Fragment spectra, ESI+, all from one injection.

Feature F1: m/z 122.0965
  105.069 -> 1000 C8H9+ (NH3 lost)
  106.071 -> 115
  122.093 -> 245
Result: The ion is C8H12N+. Observed at 6.1 min.

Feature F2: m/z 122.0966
  83.059 -> 41
  98.943 -> 32
  103.055 -> 36
  105.070 -> 1000 C8H9+ (NH3 lost)
  106.073 -> 81
  122.096 -> 286 C8H12N+ (precursor)
Result: The ion is C8H12N+. Class: Benzene and substituted derivatives. Observed at 6.1 min.

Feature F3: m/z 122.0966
  79.053 -> 55
  105.070 -> 1000 C8H9+ (NH3 lost)
  106.075 -> 112
  113.958 -> 29
  122.097 -> 391 C8H12N+ (precursor)
Result: The ion is C8H12N+. Class: Benzene and substituted derivatives. Observed at 6.0 min.

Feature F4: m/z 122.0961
  79.049 -> 43
  88.024 -> 43
  94.064 -> 26
  105.070 -> 1000 C8H9+ (NH3 lost)
  106.079 -> 42
  122.097 -> 211 C8H12N+ (precursor)
Result: The ion is C8H12N+. Observed at 5.7 min.

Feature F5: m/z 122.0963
  79.054 -> 61 C6H7+ (C2H5N lost)
  95.049 -> 58
  103.052 -> 127
  105.069 -> 1000 C8H9+ (NH3 lost)
  106.076 -> 46
  106.946 -> 66
  122.096 -> 372 C8H12N+ (precursor)
Result: The ion is C8H12N+. Observed at 6.0 min.

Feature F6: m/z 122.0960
  79.055 -> 41
  95.052 -> 42
  103.055 -> 42
  105.070 -> 1000 C8H9+ (NH3 lost)
  106.074 -> 103
  113.965 -> 27
  122.098 -> 276
Result: The ion is C8H12N+. Class: Benzene and substituted derivatives. Observed at 6.0 min.

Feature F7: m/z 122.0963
  105.068 -> 1000 C8H9+ (NH3 lost)
  106.069 -> 50
  122.096 -> 185 C8H12N+ (precursor)
Result: The ion is C8H12N+. Observed at 5.9 min.

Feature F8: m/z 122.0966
  79.053 -> 58 C6H7+ (C2H5N lost)
  81.002 -> 101
  81.023 -> 58
  92.904 -> 53
  99.006 -> 64
  101.032 -> 101
  105.070 -> 1000 C8H9+ (NH3 lost)
  107.058 -> 74
  113.964 -> 69
  122.095 -> 332 C8H12N+ (precursor)
Result: The ion is C8H12N+. Observed at 6.1 min.

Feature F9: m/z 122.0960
  79.053 -> 57 C6H7+ (C2H5N lost)
  79.986 -> 46
  103.055 -> 103
  105.069 -> 1000 C8H9+ (NH3 lost)
  106.068 -> 78
  109.003 -> 64
  122.094 -> 199
Result: The ion is C8H12N+. Observed at 6.0 min.

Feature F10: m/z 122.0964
  103.056 -> 41
  105.044 -> 58
  105.071 -> 1000 C8H9+ (NH3 lost)
  106.075 -> 45
  122.093 -> 365
Result: The ion is C8H12N+. Class: Benzene and substituted derivatives. Observed at 5.7 min.

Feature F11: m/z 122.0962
  81.058 -> 103
  105.070 -> 1000 C8H9+ (NH3 lost)
  106.076 -> 66
  113.965 -> 43
  122.097 -> 282 C8H12N+ (precursor)
Result: C8H11N, seen as [M+H]+; assigned to Phenethylamine, NCCc1ccccc1. Class: Benzene and substituted derivatives. Observed at 5.8 min.
Ranked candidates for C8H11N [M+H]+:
- Phenethylamine, NCCc1ccccc1, p=93%
- something else, p=7%

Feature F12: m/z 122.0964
  79.054 -> 69 C6H7+ (C2H5N lost)
  96.039 -> 55
  98.007 -> 110
  105.069 -> 1000 C8H9+ (NH3 lost)
  106.075 -> 55
  122.096 -> 427 C8H12N+ (precursor)
Result: The ion is C8H12N+. Class: Benzene and substituted derivatives. Observed at 5.8 min.

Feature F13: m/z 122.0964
  79.055 -> 60 C6H7+ (C2H5N lost)
  103.061 -> 86
  105.069 -> 1000 C8H9+ (NH3 lost)
  106.074 -> 105
  106.864 -> 23
  107.019 -> 41
  122.096 -> 222 C8H12N+ (precursor)
Result: The ion is C8H12N+. Class: Benzene and substituted derivatives. Observed at 5.8 min.

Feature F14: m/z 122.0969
  79.054 -> 87 C6H7+ (C2H5N lost)
  105.069 -> 1000 C8H9+ (NH3 lost)
  106.072 -> 144
  107.077 -> 26
  116.000 -> 33
  122.095 -> 146 C8H12N+ (precursor)
Result: The ion is C8H12N+. Class: Benzene and substituted derivatives. Observed at 5.8 min.

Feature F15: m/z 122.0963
  79.056 -> 43
  103.054 -> 48
  105.069 -> 1000 C8H9+ (NH3 lost)
  106.072 -> 203
  122.099 -> 203
Result: The ion is C8H12N+. Class: Benzene and substituted derivatives. Observed at 5.8 min.

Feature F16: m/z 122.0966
  79.056 -> 27
  104.972 -> 37
  105.036 -> 41
  105.070 -> 1000 C8H9+ (NH3 lost)
  106.073 -> 121
  122.096 -> 178 C8H12N+ (precursor)
Result: The ion is C8H12N+. Class: Benzene and substituted derivatives. Observed at 6.1 min.

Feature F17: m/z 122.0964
  79.056 -> 58
  91.029 -> 64
  98.949 -> 39
  102.971 -> 37
  103.054 -> 44
  105.070 -> 1000 C8H9+ (NH3 lost)
  107.057 -> 43
  113.965 -> 50
  122.098 -> 201
Result: The ion is C8H12N+. Class: Benzene and substituted derivatives. Observed at 6.0 min.

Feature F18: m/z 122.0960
  79.053 -> 45 C6H7+ (C2H5N lost)
  97.028 -> 82
  105.043 -> 94
  105.069 -> 1000 C8H9+ (NH3 lost)
  122.094 -> 298
Result: The ion is C8H12N+. Class: Benzene and substituted derivatives. Observed at 5.8 min.

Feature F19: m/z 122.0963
  79.054 -> 106 C6H7+ (C2H5N lost)
  103.055 -> 54
  105.069 -> 1000 C8H9+ (NH3 lost)
  106.072 -> 48
  122.097 -> 362 C8H12N+ (precursor)
Result: The ion is C8H12N+. Class: Benzene and substituted derivatives. Observed at 5.9 min.

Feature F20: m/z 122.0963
  79.053 -> 108 C6H7+ (C2H5N lost)
  103.056 -> 51
  105.070 -> 1000 C8H9+ (NH3 lost)
  106.074 -> 42
  107.059 -> 34
  122.098 -> 146
Result: The ion is C8H12N+. Class: Benzene and substituted derivatives. Observed at 5.8 min.

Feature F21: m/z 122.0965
  99.950 -> 35
  103.051 -> 32
  105.070 -> 1000 C8H9+ (NH3 lost)
  106.071 -> 130
  122.097 -> 191 C8H12N+ (precursor)
Result: The ion is C8H12N+. Class: Benzene and substituted derivatives. Observed at 6.2 min.

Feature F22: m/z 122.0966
  79.054 -> 143 C6H7+ (C2H5N lost)
  79.979 -> 28
  83.060 -> 65
  105.069 -> 1000 C8H9+ (NH3 lost)
  106.071 -> 55
  122.096 -> 283 C8H12N+ (precursor)
Result: The ion is C8H12N+. Class: Benzene and substituted derivatives. Observed at 5.9 min.

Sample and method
Organism listed for the study: Homo sapiens
Instrument: maXis
Study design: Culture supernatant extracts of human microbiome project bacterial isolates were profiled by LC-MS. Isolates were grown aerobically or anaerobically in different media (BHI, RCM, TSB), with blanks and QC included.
Strain: Finegoldia magna SY01
Setting: anaerobic
Medium: brain heart infusion broth
Extract: SPE, 100% methanol elution
Method: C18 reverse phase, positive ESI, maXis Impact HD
Material: culture supernatant
Title: HMP cultures full set
MassIVE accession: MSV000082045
